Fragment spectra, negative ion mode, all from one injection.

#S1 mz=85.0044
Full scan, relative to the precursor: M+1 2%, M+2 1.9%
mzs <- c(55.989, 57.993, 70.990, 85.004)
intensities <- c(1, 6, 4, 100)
Likely formula C2H2N2O2 ([M-H]-, ion C2HN2O2-). tR 645 s. Collision energy 37.
Peak assignments: m/z 85.004 precursor | m/z 57.993 CNO2- loss of HCN

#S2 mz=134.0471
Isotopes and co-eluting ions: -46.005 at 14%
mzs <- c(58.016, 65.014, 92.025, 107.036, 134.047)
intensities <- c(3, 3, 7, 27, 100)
The ion is C5H4N5-. tR 649 s. Collision energy 37.
Peak assignments: m/z 134.047 precursor | m/z 107.036 C4H3N4- loss of HCN | m/z 92.025 C4H2N3- loss of CH2N2 | m/z 65.014 C3HN2- loss of C2H3N3

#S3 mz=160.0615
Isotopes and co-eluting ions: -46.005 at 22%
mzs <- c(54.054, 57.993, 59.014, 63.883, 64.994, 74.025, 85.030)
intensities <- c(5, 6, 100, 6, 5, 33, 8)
The ion is C6H10NO4-. tR 655 s. Collision energy 37.
Peak assignments: m/z 85.030 C4H5O2- loss of C2H5NO2 | m/z 74.025 C2H4NO2- loss of C4H6O2 | m/z 59.014 C2H3O2- | m/z 57.993 CNO2-

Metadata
Source: Mus musculus
Instrument: Thermo Q Exactive Plus Orbitrap
Preparation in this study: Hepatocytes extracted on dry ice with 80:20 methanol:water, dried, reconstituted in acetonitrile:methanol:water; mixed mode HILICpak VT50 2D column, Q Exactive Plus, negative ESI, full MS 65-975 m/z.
Genotype: GLS2 knockout
Treatment: 5 mM glutamine resupply after glutamine-free medium
Material: primary hepatocytes
Time: 60 min after glutamine
Run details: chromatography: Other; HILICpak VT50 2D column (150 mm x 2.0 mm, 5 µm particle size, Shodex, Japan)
Project: GLS2KO vs WT mouse hepatocytes
